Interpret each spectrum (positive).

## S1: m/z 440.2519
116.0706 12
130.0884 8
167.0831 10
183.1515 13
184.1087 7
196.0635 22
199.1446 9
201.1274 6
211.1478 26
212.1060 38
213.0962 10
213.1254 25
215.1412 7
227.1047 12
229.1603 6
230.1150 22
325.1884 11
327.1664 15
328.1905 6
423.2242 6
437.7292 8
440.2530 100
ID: Likely formula C20H33N5O6 ([M+H]+, ion C20H34N5O6+). Estimated probability 0.96. Elutes at 124 s.
Peaks: 116.0706 C5H10NO2+; 130.0884 C6H12NO2+; 167.0831 C8H11N2O2+; 183.1515 C10H19N2O+; 184.1087 C8H14N3O2+; 196.0635 C10H6N5+; 199.1446 C10H19N2O2+; 201.1274 C14H17O+; 211.1478 C16H19+; 213.1254 C10H17N2O3+; 215.1412 C10H19N2O3+; 227.1047 C10H15N2O4+; 229.1603 C16H21O+; 230.1150 C9H16N3O4+; 325.1884 C15H25N4O4+; 327.1664 C14H23N4O5+; 328.1905 C15H26N3O5+; 423.2242 C20H31N4O6+ (loss of NH3); 440.2530 C20H34N5O6+ precursor

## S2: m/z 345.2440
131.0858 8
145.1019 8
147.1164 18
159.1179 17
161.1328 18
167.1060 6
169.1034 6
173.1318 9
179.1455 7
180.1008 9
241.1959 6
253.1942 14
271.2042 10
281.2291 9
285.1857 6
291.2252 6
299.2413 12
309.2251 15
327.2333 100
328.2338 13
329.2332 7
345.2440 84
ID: Composition C22H33O3+; not identified further. Estimated probability 1.00. Elutes at 270 s.
Peaks: 131.0858 C10H11+; 145.1019 C11H13+; 147.1164 C11H15+; 159.1179 C12H15+; 161.1328 C12H17+; 169.1034 C13H13+; 179.1455 C12H19O+; 241.1959 C18H25+; 253.1942 C19H25+ (loss of C3H8O3); 281.2291 C21H29+ (loss of CH2O2 + H2O); 285.1857 C19H25O2+ (loss of C3H8O); 299.2413 C21H31O+ (loss of CH2O2); 309.2251 C22H29O+ (loss of 2 H2O); 327.2333 C22H31O2+ (loss of H2O); 345.2440 C22H33O3+ precursor

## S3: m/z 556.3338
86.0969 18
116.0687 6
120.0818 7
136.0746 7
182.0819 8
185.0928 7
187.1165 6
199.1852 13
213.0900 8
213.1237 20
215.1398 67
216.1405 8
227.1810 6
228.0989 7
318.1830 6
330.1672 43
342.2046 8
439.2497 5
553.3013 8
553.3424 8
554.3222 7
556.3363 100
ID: Likely formula C26H45N5O8 ([M+H]+, ion C26H46N5O8+). Estimated probability 0.95. Elutes at 173 s.
Peaks: 86.0969 C5H12N+; 120.0818 C8H10N+; 182.0819 C9H12NO3+; 185.0928 C8H13N2O3+; 213.0900 C9H13N2O4+; 213.1237 C10H17N2O3+; 215.1398 C10H19N2O3+; 227.1810 C17H23+; 228.0989 C9H14N3O4+; 318.1830 C17H24N3O3+; 330.1672 C14H24N3O6+; 342.2046 C16H28N3O5+; 556.3363 C26H46N5O8+ precursor
Possible structures for C26H45N5O8 [M+H]+ (probability): 0.07 CCC(C)C(N)C(=O)NC(C(=O)NC(CC(=O)O)C(=O)N1CCCC1C(=O)NC(C(=O)O)C(C)C)C(C)CC (in silico); 0.04 CCC(C)C(NC(=O)C(N)CC(C)C)C(=O)NC(CC(=O)O)C(=O)N1CCCC1C(=O)NC(C(=O)O)C(C)C (in silico); 0.03 CC(C)CC(N)C(=O)NC(CC(C)C)C(=O)NC(CC(=O)O)C(=O)N1CCCC1C(=O)NC(C(=O)O)C(C)C (in silico); 0.86 something else

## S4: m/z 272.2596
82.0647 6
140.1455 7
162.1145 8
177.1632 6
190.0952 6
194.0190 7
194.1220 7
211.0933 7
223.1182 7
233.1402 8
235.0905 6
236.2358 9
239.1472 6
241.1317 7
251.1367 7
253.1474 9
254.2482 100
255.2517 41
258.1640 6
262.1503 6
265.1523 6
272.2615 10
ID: Composition C16H34NO2+; not identified further. Estimated probability 0.97. Elutes at 370 s.
Peaks: 82.0647 C5H8N+; 140.1455 C9H18N+; 177.1632 C13H21+ (loss of C3H13NO2); 254.2482 C16H32NO+ (loss of H2O); 272.2615 C16H34NO2+ precursor

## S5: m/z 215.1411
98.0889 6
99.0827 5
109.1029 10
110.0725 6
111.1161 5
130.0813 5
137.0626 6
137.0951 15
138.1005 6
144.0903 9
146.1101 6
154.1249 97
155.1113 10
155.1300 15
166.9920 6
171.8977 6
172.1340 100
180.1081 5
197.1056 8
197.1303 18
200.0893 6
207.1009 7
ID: Likely formula C10H18N2O3 ([M+H]+, ion C10H19N2O3+). Estimated probability 0.92. Elutes at 160 s.
Peaks: 109.1029 C8H13+; 111.1161 C8H15+; 154.1249 C9H16NO+ (loss of CH3NO2); 172.1340 C9H18NO2+ (loss of HNCO); 197.1303 C10H17N2O2+ (loss of H2O)
Possible structures for C10H18N2O3 [M+H]+ (probability): 0.24 Dethiobiotin, CC1NC(=O)NC1CCCCCC(=O)O; 0.76 something else

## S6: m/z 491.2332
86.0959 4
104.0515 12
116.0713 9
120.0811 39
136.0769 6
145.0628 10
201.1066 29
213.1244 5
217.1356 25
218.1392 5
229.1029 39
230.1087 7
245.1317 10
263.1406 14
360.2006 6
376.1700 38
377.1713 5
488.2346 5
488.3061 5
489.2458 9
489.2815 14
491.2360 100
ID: Likely formula C24H34N4O5S ([M+H]+, ion C24H35N4O5S+). Likely class: Polypeptides. Estimated probability 0.90. Elutes at 210 s.
Peaks: 86.0959 C5H12N+; 104.0515 C7H6N+; 116.0713 C5H10NO2+; 120.0811 C8H10N+; 136.0769 C8H10NO+; 145.0628 C5H9N2O3+; 201.1066 C9H17N2OS+; 213.1244 C10H17N2O3+; 217.1356 C13H17N2O+; 263.1406 C14H19N2O3+; 360.2006 C21H30NO2S+; 491.2360 C24H35N4O5S+ precursor
Possible structures for C24H34N4O5S [M+H]+ (probability): 0.22 CSCCC(N)C(=O)N1CCCC1C(=O)NC(Cc1ccccc1)C(=O)N1CCCC1C(=O)O (in silico); 0.78 something else

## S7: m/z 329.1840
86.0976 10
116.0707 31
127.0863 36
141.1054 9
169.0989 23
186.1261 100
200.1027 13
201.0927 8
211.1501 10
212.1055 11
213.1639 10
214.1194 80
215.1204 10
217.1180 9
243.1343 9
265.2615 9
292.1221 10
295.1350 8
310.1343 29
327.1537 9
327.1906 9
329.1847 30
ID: Likely formula C14H24N4O5 ([M+H]+, ion C14H25N4O5+). Estimated probability 0.94. Elutes at 111 s.
Peaks: 86.0976 C5H12N+; 116.0707 C5H10NO2+; 127.0863 C6H11N2O+; 169.0989 C8H13N2O2+; 200.1027 C8H14N3O3+; 214.1194 C9H16N3O3+; 217.1180 C9H17N2O4+; 243.1343 C11H19N2O4+ (loss of C3H6N2O); 329.1847 C14H25N4O5+ precursor
Possible structures for C14H24N4O5 [M+H]+ (probability): 0.43 Asn-Val-Pro, CC(C)C(NC(=O)C(N)CC(N)=O)C(=O)N1CCCC1C(=O)O; 0.57 something else

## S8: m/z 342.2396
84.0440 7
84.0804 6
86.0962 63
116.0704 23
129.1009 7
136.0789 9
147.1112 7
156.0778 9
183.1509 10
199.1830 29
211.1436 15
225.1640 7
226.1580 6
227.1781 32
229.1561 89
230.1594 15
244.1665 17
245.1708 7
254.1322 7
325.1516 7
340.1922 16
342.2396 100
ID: Likely formula C17H31N3O4 ([M+H]+, ion C17H32N3O4+). Estimated probability 0.95. Elutes at 163 s.
Peaks: 84.0440 C4H6NO+; 84.0804 C5H10N+; 86.0962 C5H12N+; 116.0704 C5H10NO2+; 156.0778 C6H10N3O2+; 183.1509 C10H19N2O+; 199.1830 C11H23N2O+; 211.1436 C11H19N2O2+; 227.1781 C12H23N2O2+; 229.1561 C11H21N2O3+; 244.1665 C11H22N3O3+ (loss of C6H10O); 342.2396 C17H32N3O4+ precursor

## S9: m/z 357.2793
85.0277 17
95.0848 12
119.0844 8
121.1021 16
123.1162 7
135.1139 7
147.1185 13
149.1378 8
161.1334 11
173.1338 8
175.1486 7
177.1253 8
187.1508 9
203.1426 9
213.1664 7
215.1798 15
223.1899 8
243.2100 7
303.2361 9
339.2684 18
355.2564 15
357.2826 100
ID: Composition C24H37O2+; not identified further. Estimated probability 1.00. Elutes at 369 s.
Peaks: 85.0277 C4H5O2+; 95.0848 C7H11+; 121.1021 C9H13+; 123.1162 C9H15+; 147.1185 C11H15+; 161.1334 C12H17+; 173.1338 C13H17+; 175.1486 C13H19+; 187.1508 C14H19+; 203.1426 C14H19O+; 213.1664 C16H21+; 215.1798 C16H23+; 243.2100 C18H27+; 303.2361 C20H31O2+ (loss of C4H6); 339.2684 C24H35O+ (loss of H2O); 357.2826 C24H37O2+ precursor

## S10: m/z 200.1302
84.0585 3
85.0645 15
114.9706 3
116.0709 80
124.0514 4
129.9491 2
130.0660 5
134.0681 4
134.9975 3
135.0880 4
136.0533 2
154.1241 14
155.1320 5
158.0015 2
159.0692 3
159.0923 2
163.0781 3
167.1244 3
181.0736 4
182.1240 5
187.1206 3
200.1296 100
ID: Likely formula C10H17NO3 ([M+H]+, ion C10H18NO3+). Estimated probability 0.93. Elutes at 180 s.
Peaks: 85.0645 C5H9O+; 116.0709 C5H10NO2+ (loss of C5H8O); 130.0660 C9H8N+ (loss of CH10O3); 154.1241 C9H16NO+ (loss of CH2O2); 200.1296 C10H18NO3+ precursor
Possible structures for C10H17NO3 [M+H]+ (probability): 0.14 1-(2-methylbutanoyl)pyrrolidine-2-carboxylic acid, CCC(C)C(=O)N1CCCC1C(=O)O; 0.14 1-(3-methylbutanoyl)pyrrolidine-2-carboxylic acid, CC(C)CC(=O)N1CCCC1C(=O)O; 0.04 1-(2,2-dimethylpropanoyl)pyrrolidine-2-carboxylic acid, CC(C)(C)C(=O)N1CCCC1C(=O)O; 0.03 1-pentanoylpyrrolidine-2-carboxylic acid, CCCCC(=O)N1CCCC1C(=O)O (in silico); 0.65 something else

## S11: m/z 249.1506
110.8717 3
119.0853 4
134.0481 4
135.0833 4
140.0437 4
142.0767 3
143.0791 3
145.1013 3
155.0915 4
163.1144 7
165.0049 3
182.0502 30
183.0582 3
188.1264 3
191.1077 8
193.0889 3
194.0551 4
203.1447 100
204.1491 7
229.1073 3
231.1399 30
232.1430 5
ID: Composition C15H21O3+; not identified further. Estimated probability 1.00. Elutes at 274 s.
Peaks: 191.1077 C12H15O2+ (loss of C3H6O); 203.1447 C14H19O+ (loss of CH2O2); 231.1399 C15H19O2+ (loss of H2O)

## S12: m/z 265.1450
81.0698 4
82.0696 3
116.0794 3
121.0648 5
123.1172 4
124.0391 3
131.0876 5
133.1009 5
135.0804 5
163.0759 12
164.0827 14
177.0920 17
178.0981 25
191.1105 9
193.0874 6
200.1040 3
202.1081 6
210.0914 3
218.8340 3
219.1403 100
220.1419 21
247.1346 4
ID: Composition C15H21O4+; not identified further. Estimated probability 1.00. Elutes at 201 s.
Peaks: 121.0648 C8H9O+; 131.0876 C10H11+; 133.1009 C10H13+; 135.0804 C9H11O+; 163.0759 C10H11O2+; 177.0920 C11H13O2+ (loss of C4H8O2); 193.0874 C11H13O3+ (loss of C4H8O); 219.1403 C14H19O2+ (loss of CH2O2)

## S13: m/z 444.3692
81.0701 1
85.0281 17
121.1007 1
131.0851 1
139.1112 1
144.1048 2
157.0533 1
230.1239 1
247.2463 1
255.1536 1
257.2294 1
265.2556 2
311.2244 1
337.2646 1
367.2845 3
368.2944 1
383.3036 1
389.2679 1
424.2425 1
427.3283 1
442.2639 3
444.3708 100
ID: Composition C25H50NO5+; not identified further. Likely class: Fatty Acyls. Estimated probability 0.94. Elutes at 395 s.
Peaks: 81.0701 C6H9+; 85.0281 C4H5O2+; 121.1007 C9H13+; 131.0851 C10H11+; 139.1112 C9H15O+; 265.2556 C18H33O+; 367.2845 C22H39O4+ (loss of C3H11NO); 444.3708 C25H50NO5+ precursor

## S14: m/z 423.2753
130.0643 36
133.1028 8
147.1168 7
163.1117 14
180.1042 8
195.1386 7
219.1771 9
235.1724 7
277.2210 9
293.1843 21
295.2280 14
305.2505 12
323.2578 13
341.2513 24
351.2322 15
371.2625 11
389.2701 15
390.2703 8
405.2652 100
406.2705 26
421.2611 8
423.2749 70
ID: Ion formula probably C24H39O6+. Estimated probability 0.83. Elutes at 335 s.
Peaks: 133.1028 C10H13+; 147.1168 C11H15+; 163.1117 C11H15O+; 195.1386 C12H19O2+; 219.1771 C15H23O+; 235.1724 C15H23O2+; 295.2280 C18H31O3+; 305.2505 C20H33O2+; 323.2578 C20H35O3+; 341.2513 C23H33O2+ (loss of CH6O4); 351.2322 C24H31O2+ (loss of H8O4); 405.2652 C24H37O5+ (loss of H2O); 423.2749 C24H39O6+ precursor

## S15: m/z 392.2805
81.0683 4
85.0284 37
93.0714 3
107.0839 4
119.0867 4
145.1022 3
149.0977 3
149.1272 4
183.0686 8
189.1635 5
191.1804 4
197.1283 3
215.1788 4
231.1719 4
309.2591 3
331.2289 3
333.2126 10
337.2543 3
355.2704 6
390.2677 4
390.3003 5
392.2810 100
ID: Composition C21H39NNaO4+; not identified further. Another ion of the same compound would help confirm this. Estimated probability 0.94. Elutes at 401 s.
Peaks: 85.0284 C4H5O2+; 93.0714 C7H9+; 119.0867 C9H11+; 145.1022 C11H13+; 149.0977 C10H13O+; 191.1804 C14H23+; 231.1719 C14H24NaO+; 331.2289 C19H32NaO3+ (loss of C2H7NO); 392.2810 C21H39NNaO4+ precursor

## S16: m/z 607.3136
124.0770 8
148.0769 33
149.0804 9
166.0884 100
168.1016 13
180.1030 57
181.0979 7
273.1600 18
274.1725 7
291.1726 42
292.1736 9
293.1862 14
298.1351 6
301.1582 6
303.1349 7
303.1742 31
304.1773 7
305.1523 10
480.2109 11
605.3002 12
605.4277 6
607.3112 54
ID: Likely formula C33H42N4O7 ([M+H]+, ion C33H43N4O7+). Estimated probability 0.91. Elutes at 304 s.
Peaks: 124.0770 C7H10NO+; 148.0769 C9H10NO+; 166.0884 C9H12NO2+; 180.1030 C10H14NO2+; 181.0979 C9H13N2O2+; 273.1600 C16H21N2O2+; 291.1726 C16H23N2O3+; 298.1351 C20H16N3+; 303.1349 C16H19N2O4+; 305.1523 C16H21N2O4+; 607.3112 C33H43N4O7+ precursor

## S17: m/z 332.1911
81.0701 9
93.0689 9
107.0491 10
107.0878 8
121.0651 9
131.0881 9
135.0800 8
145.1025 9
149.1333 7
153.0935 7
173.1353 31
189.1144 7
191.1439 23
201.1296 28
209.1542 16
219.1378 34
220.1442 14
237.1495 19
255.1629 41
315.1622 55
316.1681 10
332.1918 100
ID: Composition C16H30NO4S+; not identified further. Estimated probability 0.90. Elutes at 252 s.
Peaks: 81.0701 C6H9+; 93.0689 C7H9+; 107.0491 C7H7O+; 121.0651 C8H9O+; 135.0800 C9H11O+; 145.1025 C11H13+; 149.1333 C11H17+; 173.1353 C10H21S+; 189.1144 C9H17O4+; 191.1439 C13H19O+; 201.1296 C14H17O+; 209.1542 C13H21O2+; 219.1378 C14H19O2+; 237.1495 C14H21O3+ (loss of C2H9NOS); 255.1629 C14H23O4+ (loss of C2H7NS); 315.1622 C16H27O4S+ (loss of NH3); 332.1918 C16H30NO4S+ precursor

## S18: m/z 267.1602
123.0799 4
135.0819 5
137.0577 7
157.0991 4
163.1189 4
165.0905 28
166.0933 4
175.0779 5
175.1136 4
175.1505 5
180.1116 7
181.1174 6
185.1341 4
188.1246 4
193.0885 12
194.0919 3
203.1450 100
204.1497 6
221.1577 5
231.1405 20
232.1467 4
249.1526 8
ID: Composition C15H23O4+; not identified further. Estimated probability 1.00. Elutes at 274 s.
Peaks: 123.0799 C8H11O+; 135.0819 C9H11O+; 165.0905 C10H13O2+; 175.1136 C12H15O+ (loss of C3H8O3); 175.1505 C13H19+ (loss of C2H4O4); 185.1341 C14H17+ (loss of CH6O4); 193.0885 C11H13O3+ (loss of C4H10O); 203.1450 C14H19O+ (loss of CH2O2 + H2O); 231.1405 C15H19O2+ (loss of 2 H2O)

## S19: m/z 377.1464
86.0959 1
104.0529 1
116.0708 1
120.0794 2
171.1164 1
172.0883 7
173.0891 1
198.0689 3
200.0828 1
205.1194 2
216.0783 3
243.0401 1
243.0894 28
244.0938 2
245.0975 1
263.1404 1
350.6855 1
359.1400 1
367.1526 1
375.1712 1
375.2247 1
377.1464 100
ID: C17H20N4O6, seen as [M+H]+; assigned to Riboflavin, Cc1cc2nc3c(=O)[nH]c(=O)nc-3n(CC(O)C(O)C(O)CO)c2cc1C. Likely class: Pteridines and derivatives. Estimated probability 0.91. Elutes at 148 s.
Peaks: 86.0959 C5H12N+; 116.0708 C5H10NO2+; 172.0883 C10H10N3+; 200.0828 C11H10N3O+; 216.0783 C11H10N3O2+; 359.1400 C17H19N4O5+ (loss of H2O); 377.1464 C17H21N4O6+ precursor
Possible structures for C17H20N4O6 [M+H]+ (probability): 0.91 Riboflavin, Cc1cc2nc3c(=O)[nH]c(=O)nc-3n(CC(O)C(O)C(O)CO)c2cc1C; 0.09 something else

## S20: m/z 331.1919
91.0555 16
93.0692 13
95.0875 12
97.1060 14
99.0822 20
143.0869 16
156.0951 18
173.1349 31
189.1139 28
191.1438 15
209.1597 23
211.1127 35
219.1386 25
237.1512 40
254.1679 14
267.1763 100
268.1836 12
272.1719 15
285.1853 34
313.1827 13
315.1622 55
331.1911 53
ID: Composition C20H27O4+; not identified further. Estimated probability 0.99. Elutes at 248 s.
Peaks: 91.0555 C7H7+; 93.0692 C7H9+; 95.0875 C7H11+; 99.0822 C6H11O+; 143.0869 C11H11+; 173.1349 C13H17+; 189.1139 C9H17O4+; 191.1438 C13H19O+; 211.1127 C15H15O+; 219.1386 C14H19O2+; 237.1512 C14H21O3+ (loss of C6H6O); 267.1763 C19H23O+ (loss of CH2O2 + H2O); 285.1853 C19H25O2+ (loss of CH2O2); 313.1827 C20H25O3+ (loss of H2O); 315.1622 C19H23O4+ (loss of CH4); 331.1911 C20H27O4+ precursor
Possible structures for C20H26O4 [M+H]+ (probability): 0.06 CC1(C)C2=C(CCC1O)C1(C)CC(c3ccoc3)OC(=O)C1CC2; 0.04 CC1C(=O)CCC2C1(C)CCC1C(=O)OC(c3ccoc3)CC12C; 0.90 something else

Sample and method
Organism or sample type: Mus musculus
Mass spectrometer: maXis
Study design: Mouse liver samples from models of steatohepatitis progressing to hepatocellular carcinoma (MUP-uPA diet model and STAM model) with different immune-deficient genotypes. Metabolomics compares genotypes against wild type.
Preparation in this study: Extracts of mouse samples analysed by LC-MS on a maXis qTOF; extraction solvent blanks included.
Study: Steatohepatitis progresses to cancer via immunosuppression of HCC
